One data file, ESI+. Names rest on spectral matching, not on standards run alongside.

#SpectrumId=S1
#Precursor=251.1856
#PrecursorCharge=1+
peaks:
117.091(100) "C6H13O2+"
175.133(13) "C9H19O3+ loss of C3H8O2"
117.055(10) "C5H9O3+"
91.054(9) "C7H7+"
156.066(6)
128.071(6)
99.081(6) "C6H11O+"
135.102(5) "C6H15O3+"
115.075(5) "C6H11O2+"
205.122(4)
Interpretation: Likely formula C12H26O5 ([M+H]+, ion C12H27O5+). Class: Organooxygen compounds. RT = 267 s

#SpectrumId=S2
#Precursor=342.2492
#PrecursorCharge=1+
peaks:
89.060(100) "C4H9O2+"
133.086(81)
103.076(42) "C5H11O2+"
325.223(35) "C15H33O7+ loss of NH3"
147.102(34) "C7H15O3+"
191.128(16)
117.091(15) "C6H13O2+"
101.060(9) "C5H9O2+"
161.117(8) "C8H17O3+"
151.097(8) "C6H15O4+"
Interpretation: Likely formula C15H32O7 ([M+NH4]+, ion C15H36NO7+). Class: Organooxygen compounds. RT = 269 s

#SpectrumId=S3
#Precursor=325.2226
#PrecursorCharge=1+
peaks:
133.086(100)
126.092(92)
89.060(90) "C4H9O2+"
75.044(58) "C3H7O2+"
115.076(44) "C6H11O2+"
117.091(34) "C6H13O2+"
103.076(32) "C5H11O2+"
83.086(25) "C6H11+"
248.037(18)
191.128(17) "C9H19O4+"
Interpretation: Likely formula C15H32O7 ([M+H]+, ion C15H33O7+). RT = 271 s

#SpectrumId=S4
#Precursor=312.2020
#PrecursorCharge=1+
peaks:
131.070(100) "C6H11O3+"
117.055(24) "C5H9O3+"
89.060(13) "C4H9O2+"
87.044(8) "C4H7O2+"
295.176(7) "C13H27O7+ loss of NH3"
103.076(5) "C5H11O2+"
133.086(4)
175.097(4)
147.102(4)
Interpretation: Likely formula C13H26O7 ([M+NH4]+, ion C13H30NO7+). Class: Carboxylic acids and derivatives. RT = 272 s.
Structure candidates for C13H26O7 [M+NH4]+, most likely first: COCCOCCOCCOCCOCCC(=O)OC: 13% | CCOC(=O)COCCOCCOCCOCCOC: 3% | not listed: 84%

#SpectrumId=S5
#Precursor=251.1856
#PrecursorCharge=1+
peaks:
117.091(100) "C6H13O2+"
251.186(15) "C12H27O5+ precursor"
175.133(14) "C9H19O3+ loss of C3H8O2"
99.081(6) "C6H11O+"
115.076(5) "C6H11O2+"
135.102(2)
101.096(2)
131.070(2)
Interpretation: Likely formula C12H26O5 ([M+H]+, ion C12H27O5+). Class: Organooxygen compounds. RT = 273 s.
Structure candidates for C12H26O5 [M+H]+, most likely first: CC(O)COCC(C)OC(C)COCC(C)O: 29% | Tetrapropylene glycol, CC(O)COC(C)COC(C)COC(C)CO: 18% | CC(O)COC(C)COCC(C)OCC(C)O: 17% | 1-[2-[2-(2-hydroxypropoxy)propoxy]propoxy]propan-2-ol, CC(O)COCC(C)OCC(C)OCC(C)O: 9% | 3-[3-[3-(3-hydroxypropoxy)propoxy]propoxy]propan-1-ol, OCCCOCCCOCCCOCCCO: 9% | not listed: 18%

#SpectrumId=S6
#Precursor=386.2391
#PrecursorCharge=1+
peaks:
117.055(100) "C5H9O3+"
89.060(13) "C4H9O2+"
114.092(12)
131.070(10) "C6H11O3+"
161.081(9) "C7H13O4+"
133.086(7)
227.176(6)
369.213(3)
103.076(3)
87.044(3)
Interpretation: Likely formula C16H32O9 ([M+NH4]+, ion C16H36NO9+). Class: Carboxylic acids and derivatives. RT = 273 s.
Structure candidates for C16H32O9 [M+NH4]+, most likely first: COCCOCCOCCOCCOCCOCCOCC(=O)OC: 41% | COCCOCCOCCOCCOCCOCCOCCC(=O)O: 5% | COC(=O)CCOCCOCCOCCOCCOCCOCCO: 3% | not listed: 51%

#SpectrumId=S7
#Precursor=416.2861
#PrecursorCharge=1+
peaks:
103.075(100) "C5H11O2+"
89.060(56) "C4H9O2+"
147.102(43) "C7H15O3+"
133.086(30)
399.260(24) "C18H39O9+ loss of NH3"
99.081(20) "C6H11O+"
143.107(10) "C8H15O2+"
177.112(10) "C8H17O4+"
87.044(10) "C4H7O2+"
81.070(8) "C6H9+"
Interpretation: Likely formula C18H38O9 ([M+NH4]+, ion C18H42NO9+). Class: Organooxygen compounds. RT = 278 s.
Structure candidates for C18H38O9 [M+NH4]+, most likely first: COCCOCCOCCOCCOCCOCCOCCOCCOC: 17% | CC(O)COC(C)COCCOCCOCCOCCOCCOCCO (in silico): 9% | COCCOCCOCCOCCOCCOCCCOCCOCCO: 3% | not listed: 71%

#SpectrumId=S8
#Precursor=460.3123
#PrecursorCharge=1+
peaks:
89.060(100) "C4H9O2+"
133.086(69)
117.055(36) "C5H9O3+"
177.113(16) "C8H17O4+"
87.044(11) "C4H7O2+"
147.102(9) "C7H15O3+"
103.076(6) "C5H11O2+"
443.292(5)
327.202(5) "C14H31O8+"
191.128(4) "C9H19O4+"
Interpretation: Likely formula C20H42O10 ([M+NH4]+, ion C20H46NO10+). Class: Organooxygen compounds. RT = 280 s.
Structure candidates for C20H42O10 [M+NH4]+, most likely first: CC(O)COC(C)COCCOCCOCCOCCOCCOCCOCCO (in silico): 9% | CC(CO)OCC(C)OCCOCCOCCOCCOCCOCCOCCO (in silico): 6% | not listed: 85%

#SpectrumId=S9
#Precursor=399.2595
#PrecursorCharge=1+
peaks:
89.060(100) "C4H9O2+"
99.081(52) "C6H11O+"
133.086(27)
177.112(19) "C8H17O4+"
87.044(16) "C4H7O2+"
187.133(14) "C10H19O3+"
81.070(13) "C6H9+"
195.123(13) "C8H19O5+"
107.070(8) "C4H11O3+"
399.260(7) "C18H39O9+ precursor"
Interpretation: Ion formula C18H39O9+; adduct and structure open. Class: Organooxygen compounds. RT = 280 s

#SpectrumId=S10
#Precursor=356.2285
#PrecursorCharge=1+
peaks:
117.055(100) "C5H9O3+"
101.060(87) "C5H9O2+"
133.086(28)
89.060(26) "C4H9O2+"
113.060(19) "C6H9O2+"
307.175(11) "C14H27O7+ loss of CH7NO"
87.044(10) "C4H7O2+"
161.081(6) "C7H13O4+"
177.112(4)
131.070(3)
Interpretation: Likely formula C15H30O8 ([M+NH4]+, ion C15H34NO8+). RT = 281 s.
Structure candidates for C15H30O8 [M+NH4]+, most likely first: COC1COCCOCCOCCOCCOCCOCCO1 (in silico): 12% | not listed: 88%

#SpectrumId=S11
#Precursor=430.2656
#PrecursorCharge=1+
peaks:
89.060(100) "C4H9O2+"
133.086(61)
117.055(50) "C5H9O3+"
131.070(22) "C6H11O3+"
103.076(17) "C5H11O2+"
177.112(14) "C8H17O4+"
147.102(12) "C7H15O3+"
87.044(11) "C4H7O2+"
191.128(9) "C9H19O4+"
161.081(5) "C7H13O4+"
Interpretation: Likely formula C18H36O10 ([M+NH4]+, ion C18H40NO10+). RT = 289 s.
Structure candidates for C18H36O10 [M+NH4]+, most likely first: COC(=O)CCOCCOCCOCCOCCOCCOCCOCCO: 18% | COCCOCCOCCOCCOCCOCCOCCOCCC(=O)O: 5% | not listed: 77%

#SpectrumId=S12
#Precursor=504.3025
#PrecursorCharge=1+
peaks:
89.060(100) "C4H9O2+"
133.086(67)
117.055(43) "C5H9O3+"
177.112(18) "C8H17O4+"
182.191(17) "C12H24N+"
87.044(11) "C4H7O2+"
147.102(6) "C7H15O3+"
103.076(6) "C5H11O2+"
161.081(5) "C7H13O4+"
131.071(5) "C6H11O3+"
Interpretation: Likely formula C21H42O12 ([M+NH4]+, ion C21H46NO12+). Class: Carboxylic acids and derivatives. RT = 291 s.
Structure candidates for C21H42O12 [M+NH4]+, most likely first: O=C(O)CCOCCOCCOCCOCCOCCOCCOCCOCCOCCO: 14% | COC(=O)COCCOCCOCCOCCOCCOCCOCCOCCOCCO: 7% | not listed: 79%

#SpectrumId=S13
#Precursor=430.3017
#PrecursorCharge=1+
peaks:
89.060(100) "C4H9O2+"
133.086(68)
147.102(20) "C7H15O3+"
103.076(19) "C5H11O2+"
177.112(12) "C8H17O4+"
413.275(9) "C19H41O9+ loss of NH3"
87.044(8) "C4H7O2+"
191.128(8) "C9H19O4+"
101.060(6) "C5H9O2+"
182.191(6) "C12H24N+"
Interpretation: Likely formula C19H40O9 ([M+NH4]+, ion C19H44NO9+). Class: Organooxygen compounds. RT = 294 s

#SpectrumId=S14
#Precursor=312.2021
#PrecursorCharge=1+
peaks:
147.102(100) "C7H15O3+"
103.075(88) "C5H11O2+"
117.055(53) "C5H9O3+"
131.070(40) "C6H11O3+"
117.091(9) "C6H13O2+"
312.199(7) "C13H30NO7+ precursor"
295.177(6) "C13H27O7+ loss of NH3"
87.044(5) "C4H7O2+"
89.060(4) "C4H9O2+"
205.144(4) "C10H21O4+"
Interpretation: Likely formula C13H26O7 ([M+NH4]+, ion C13H30NO7+). Class: Carboxylic acids and derivatives. RT = 296 s.
Structure candidates for C13H26O7 [M+NH4]+, most likely first: COCCOCCOCCOCCOCCC(=O)OC: 48% | COCCOCCOCCOCCOCCOCC=O: 4% | not listed: 48%

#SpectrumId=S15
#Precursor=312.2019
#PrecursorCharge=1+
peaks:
117.055(100) "C5H9O3+"
117.091(30) "C6H13O2+"
124.076(21)
103.075(13) "C5H11O2+"
161.117(8) "C8H17O3+"
166.086(8) "C9H12NO2+"
161.081(7) "C7H13O4+"
294.143(7)
89.060(7) "C4H9O2+"
234.118(5)
Interpretation: Ion formula C13H30NO7+; adduct and structure open. Class: Carboxylic acids and derivatives. RT = 301 s

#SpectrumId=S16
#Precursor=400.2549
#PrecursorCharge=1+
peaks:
117.055(100) "C5H9O3+"
131.070(33) "C6H11O3+"
133.086(27)
89.060(25) "C4H9O2+"
103.075(13) "C5H11O2+"
115.076(13) "C6H11O2+"
191.128(11) "C9H19O4+"
75.044(11) "C3H7O2+"
383.266(10)
161.081(10) "C7H13O4+"
Interpretation: Likely formula C17H34O9 ([M+NH4]+, ion C17H38NO9+). RT = 306 s

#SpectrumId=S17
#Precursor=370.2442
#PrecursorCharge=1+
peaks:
117.055(100) "C5H9O3+"
99.044(80) "C5H7O2+"
87.044(69) "C4H7O2+"
131.070(37) "C6H11O3+"
115.076(25) "C6H11O2+"
133.086(19)
103.039(18) "C4H7O3+"
113.060(17) "C6H9O2+"
353.218(16) "C16H33O8+ loss of NH3"
173.118(15) "C9H17O3+"
Interpretation: Likely formula C16H32O8 ([M+NH4]+, ion C16H36NO8+). RT = 308 s

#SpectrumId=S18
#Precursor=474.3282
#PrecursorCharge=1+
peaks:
89.060(100) "C4H9O2+"
133.086(59)
177.112(25) "C8H17O4+"
87.044(13) "C4H7O2+"
103.075(5) "C5H11O2+"
131.070(5) "C6H11O3+"
283.175(5) "C12H27O7+"
457.301(4)
147.102(4)
164.071(3)
Interpretation: Likely formula C21H44O10 ([M+NH4]+, ion C21H48NO10+). Class: Organooxygen compounds. RT = 309 s.
Structure candidates for C21H44O10 [M+NH4]+, most likely first: CCOCCOCCOCCOCCOCCOCCOCCOCCOCCOC: 12% | not listed: 88%

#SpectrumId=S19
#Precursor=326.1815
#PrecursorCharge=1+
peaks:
131.070(100) "C6H11O3+"
117.055(35) "C5H9O3+"
145.086(17) "C7H13O3+"
141.091(7) "C8H13O2+"
87.044(6) "C4H7O2+"
309.191(6)
103.075(4)
175.097(3)
89.060(3)
Interpretation: Ion formula probably C13H28NO8+. RT = 311 s.
Structure candidates for C13H24O8 [M+NH4]+, most likely first: COC(=O)CCOCCOCCOCCOCCC(=O)O: 18% | COC(=O)COCCOCCOCCOCCOCC=O: 5% | not listed: 77%

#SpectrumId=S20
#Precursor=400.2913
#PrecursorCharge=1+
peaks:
117.055(100) "C5H9O3+"
89.060(95) "C4H9O2+"
103.076(68) "C5H11O2+"
133.086(62)
147.102(41) "C7H15O3+"
383.265(23) "C18H39O8+ loss of NH3"
191.128(21) "C9H19O4+"
131.070(18) "C6H11O3+"
117.091(17) "C6H13O2+"
101.060(14) "C5H9O2+"
Interpretation: Likely formula C18H38O8 ([M+NH4]+, ion C18H42NO8+). RT = 312 s

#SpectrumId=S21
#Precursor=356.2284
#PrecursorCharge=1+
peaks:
117.055(100) "C5H9O3+"
103.075(44) "C5H11O2+"
147.102(35) "C7H15O3+"
117.091(33) "C6H13O2+"
356.228(8) "C15H34NO8+ precursor"
161.081(8) "C7H13O4+"
161.117(8) "C8H17O3+"
89.060(8) "C4H9O2+"
131.070(5) "C6H11O3+"
339.202(4)
Interpretation: Likely formula C15H30O8 ([M+NH4]+, ion C15H34NO8+). RT = 313 s.
Structure candidates for C15H30O8 [M+NH4]+, most likely first: CCOCCOCCOCCOCCOCCOCC(=O)OC: 18% | COCCOCCOCCOCCOCCOCCC(=O)OC: 9% | CCOC(=O)COCCOCCOCCOCCOCCOC: 3% | not listed: 70%

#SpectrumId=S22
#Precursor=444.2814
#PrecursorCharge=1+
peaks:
117.055(100) "C5H9O3+"
89.060(31) "C4H9O2+"
133.086(17)
103.075(15) "C5H11O2+"
147.102(12) "C7H15O3+"
131.070(11) "C6H11O3+"
161.081(10) "C7H13O4+"
101.060(6) "C5H9O2+"
113.060(5) "C6H9O2+"
87.044(4)
Interpretation: Likely formula C19H38O10 ([M+NH4]+, ion C19H42NO10+). RT = 319 s.
Structure candidates for C19H38O10 [M+NH4]+, most likely first: COCCOCCOCCOCCOCCOCCOCCOCCC(=O)OC: 11% | CCOCCOCCOCCOCCOCCOCCOCCOCC(=O)OC: 7% | not listed: 82%

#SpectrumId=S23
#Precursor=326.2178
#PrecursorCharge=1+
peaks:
117.091(100) "C6H13O2+"
117.055(63) "C5H9O3+"
309.227(37)
175.133(35) "C9H19O3+"
131.070(14) "C6H11O3+"
115.076(9) "C6H11O2+"
145.086(8) "C7H13O3+"
233.175(7) "C12H25O4+ loss of C2H7NO3"
99.081(5) "C6H11O+"
193.144(4)
Interpretation: Likely formula C14H28O7 ([M+NH4]+, ion C14H32NO7+). RT = 321 s

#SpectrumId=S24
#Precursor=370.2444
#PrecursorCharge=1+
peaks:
131.070(100) "C6H11O3+"
117.055(47) "C5H9O3+"
89.060(21) "C4H9O2+"
103.076(11) "C5H11O2+"
145.086(9) "C7H13O3+"
115.076(7) "C6H11O2+"
147.102(7) "C7H15O3+"
87.044(7) "C4H7O2+"
353.218(6) "C16H33O8+ loss of NH3"
133.086(6)
Interpretation: Likely formula C16H32O8 ([M+NH4]+, ion C16H36NO8+). Class: Carboxylic acids and derivatives. RT = 330 s

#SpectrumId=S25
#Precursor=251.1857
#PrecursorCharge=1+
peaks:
89.060(100) "C4H9O2+"
133.086(25)
101.096(12) "C6H13O+"
145.122(10) "C8H17O2+"
251.186(9) "C12H27O5+ precursor"
195.123(8) "C8H19O5+ loss of C4H8"
177.112(5) "C8H17O4+ loss of C4H10O"
83.086(4) "C6H11+"
107.070(3) "C4H11O3+"
151.097(2) "C6H15O4+"
Interpretation: Tetraethyleneglycol monobutyl ether, C12H26O5, [M+H]+, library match (level 2). SMILES CCCCOCCOCCOCCOCCO. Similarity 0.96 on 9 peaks. RT = 334 s

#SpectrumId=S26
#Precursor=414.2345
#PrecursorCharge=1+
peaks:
117.055(100) "C5H9O3+"
131.070(97) "C6H11O3+"
89.060(18) "C4H9O2+"
145.086(11) "C7H13O3+"
133.086(10)
103.075(9) "C5H11O2+"
175.097(8) "C8H15O4+"
87.044(8) "C4H7O2+"
161.081(7) "C7H13O4+"
147.102(5) "C7H15O3+"
Interpretation: Likely formula C17H32O10 ([M+NH4]+, ion C17H36NO10+). Class: Carboxylic acids and derivatives. RT = 338 s.
Structure candidates for C17H32O10 [M+NH4]+, most likely first: CCOC(=O)COCCOCCOCCOCCOCCOCC(=O)OC (in silico): 16% | COC(=O)CCOCCOCCOCCOCCOCCOCCC(=O)O: 3% | not listed: 81%

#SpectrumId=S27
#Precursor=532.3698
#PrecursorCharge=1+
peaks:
117.055(100) "C5H9O3+"
89.060(16) "C4H9O2+"
161.081(11) "C7H13O4+"
133.086(10)
103.076(4)
147.102(3)
87.044(2)
131.071(2)
Interpretation: Likely formula C24H50O11 ([M+NH4]+, ion C24H54NO11+). Class: Organooxygen compounds. RT = 338 s.
Structure candidates for C24H50O11 [M+NH4]+, most likely first: COCCOCCOCCOCCOCCOCCOCCOCCOCCOCCOC(C)C: 19% | not listed: 81%

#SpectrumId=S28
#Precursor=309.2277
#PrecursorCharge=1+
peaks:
99.081(100) "C6H11O+"
117.091(49) "C6H13O2+"
81.070(35) "C6H9+"
85.065(33) "C5H9O+"
157.123(23) "C9H17O2+"
309.226(19) "C15H33O6+ precursor"
143.107(18) "C8H15O2+"
175.133(16) "C9H19O3+"
231.102(10)
115.076(10) "C6H11O2+"
Interpretation: Likely formula C15H32O6 ([M+H]+, ion C15H33O6+). Class: Organooxygen compounds. RT = 338 s.
Structure candidates for C15H32O6 [M+H]+, most likely first: 1-[2,2-bis(2-hydroxypropoxymethyl)butoxy]propan-2-ol, CCC(COCC(C)O)(COCC(C)O)COCC(C)O: 8% | 3-[2,2-bis(3-hydroxypropoxymethyl)butoxy]propan-1-ol, CCC(COCCCO)(COCCCO)COCCCO: 7% | not listed: 85%

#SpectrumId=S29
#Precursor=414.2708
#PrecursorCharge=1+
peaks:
117.055(100) "C5H9O3+"
131.070(49) "C6H11O3+"
89.060(20) "C4H9O2+"
103.076(19) "C5H11O2+"
133.086(9)
147.102(9) "C7H15O3+"
161.081(6) "C7H13O4+"
161.117(6) "C8H17O3+"
87.044(5) "C4H7O2+"
175.097(5) "C8H15O4+"
Interpretation: Likely formula C18H36O9 ([M+NH4]+, ion C18H40NO9+). RT = 342 s.
Structure candidates for C18H36O9 [M+NH4]+, most likely first: COC(=O)COCCOCCOCCOCCOCCOCCOC(C)C: 19% | CCOCCOCCOCCOCCOCCOCCOCCC(=O)OC: 8% | not listed: 73%

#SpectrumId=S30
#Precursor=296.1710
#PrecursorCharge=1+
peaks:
145.086(100) "C7H13O3+"
131.071(71) "C6H11O3+"
147.081(19) "C10H11O+"
279.181(10)
87.044(10) "C4H7O2+"
132.102(5)
191.107(4)
Interpretation: Likely formula C12H22O7 ([M+NH4]+, ion C12H26NO7+). RT = 347 s

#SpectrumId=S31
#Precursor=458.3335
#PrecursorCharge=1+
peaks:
117.055(100) "C5H9O3+"
131.071(67) "C6H11O3+"
89.060(22) "C4H9O2+"
133.086(21)
103.076(12) "C5H11O2+"
87.044(9) "C4H7O2+"
161.081(9) "C7H13O4+"
115.076(8) "C6H11O2+"
191.128(8) "C9H19O4+"
117.091(8) "C6H13O2+"
Interpretation: Likely formula C21H44O9 ([M+NH4]+, ion C21H48NO9+). RT = 347 s

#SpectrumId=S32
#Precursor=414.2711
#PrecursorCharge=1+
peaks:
89.060(100) "C4H9O2+"
147.102(46) "C7H15O3+"
117.055(40) "C5H9O3+"
103.076(38) "C5H11O2+"
117.091(33) "C6H13O2+"
131.071(24) "C6H11O3+"
145.086(18) "C7H13O3+"
87.044(15) "C4H7O2+"
205.144(14) "C10H21O4+"
115.076(13) "C6H11O2+"
Interpretation: Likely formula C18H36O9 ([M+NH4]+, ion C18H40NO9+). RT = 348 s.
Structure candidates for C18H36O9 [M+NH4]+, most likely first: COC(=O)COCCOCCOCCOCCOCCOCCOC(C)C: 19% | CCOCCOCCOCCOCCOCCOCCOCCC(=O)OC: 8% | not listed: 73%

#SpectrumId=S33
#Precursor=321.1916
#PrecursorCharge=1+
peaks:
99.081(100) "C6H11O+"
99.044(92) "C5H7O2+"
215.128(86) "C11H19O4+"
81.070(80) "C6H9+"
143.107(77) "C8H15O2+"
259.155(52) "C13H23O5+ loss of C2H6O2"
89.060(33) "C4H9O2+"
87.044(32) "C4H7O2+"
83.086(20) "C6H11+"
113.060(12) "C6H9O2+"
Interpretation: Likely formula C15H28O7 ([M+H]+, ion C15H29O7+). RT = 348 s

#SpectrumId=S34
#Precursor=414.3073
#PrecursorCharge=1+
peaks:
89.060(100) "C4H9O2+"
147.102(41) "C7H15O3+"
103.076(23) "C5H11O2+"
117.091(21) "C6H13O2+"
117.055(19) "C5H9O3+"
131.071(14) "C6H11O3+"
205.144(13) "C10H21O4+"
87.044(11) "C4H7O2+"
145.086(10) "C7H13O3+"
115.076(8) "C6H11O2+"
Interpretation: Likely formula C19H40O8 ([M+NH4]+, ion C19H44NO8+). Class: Organooxygen compounds. RT = 349 s

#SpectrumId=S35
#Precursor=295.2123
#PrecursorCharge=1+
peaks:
89.060(100) "C4H9O2+"
133.086(29)
101.096(15) "C6H13O+"
145.123(11) "C8H17O2+"
177.112(5) "C8H17O4+"
83.086(4) "C6H11+"
295.212(4) "C14H31O6+ precursor"
239.149(3)
189.149(2)
Interpretation: Ion formula C14H31O6+; adduct and structure open. Class: Organooxygen compounds. RT = 349 s

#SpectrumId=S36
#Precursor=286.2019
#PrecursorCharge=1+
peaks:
85.029(100) "C4H5O2+"
286.202(51) "C15H28NO4+ precursor"
227.128(15) "C12H19O4+ loss of C3H9N"
97.101(5) "C7H13+"
125.096(3)
144.102(2)
Interpretation: Ion formula C15H28NO4+; adduct and structure open. Class: Fatty Acyls. RT = 351 s

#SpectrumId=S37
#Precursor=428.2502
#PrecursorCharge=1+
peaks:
117.055(100) "C5H9O3+"
101.060(55) "C5H9O2+"
161.081(12) "C7H13O4+"
131.070(3)
87.044(2)
428.250(2) "C18H38NO10+ precursor"
Interpretation: Likely formula C18H34O10 ([M+NH4]+, ion C18H38NO10+). RT = 355 s.
Structure candidates for C18H34O10 [M+NH4]+, most likely first: COC(=O)COCCOCCOCCOCCOCCOCCOCC(C)=O (in silico): 7% | CCOC(=O)CCOCCOCCOCCOCCOCCOCC(=O)OC: 6% | not listed: 87%

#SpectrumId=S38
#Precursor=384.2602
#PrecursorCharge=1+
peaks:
133.086(100)
89.060(90) "C4H9O2+"
117.055(90) "C5H9O3+"
129.091(83) "C7H13O2+"
141.091(70) "C8H13O2+"
335.207(59) "C16H31O7+ loss of CH7NO"
115.076(52) "C6H11O2+"
131.070(34) "C6H11O3+"
101.060(26) "C5H9O2+"
159.102(21) "C8H15O3+"
Interpretation: Likely formula C17H34O8 ([M+NH4]+, ion C17H38NO8+). Class: Organooxygen compounds. RT = 355 s

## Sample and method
Source given for the study: environmental samples
MS platform: Q Exactive
Study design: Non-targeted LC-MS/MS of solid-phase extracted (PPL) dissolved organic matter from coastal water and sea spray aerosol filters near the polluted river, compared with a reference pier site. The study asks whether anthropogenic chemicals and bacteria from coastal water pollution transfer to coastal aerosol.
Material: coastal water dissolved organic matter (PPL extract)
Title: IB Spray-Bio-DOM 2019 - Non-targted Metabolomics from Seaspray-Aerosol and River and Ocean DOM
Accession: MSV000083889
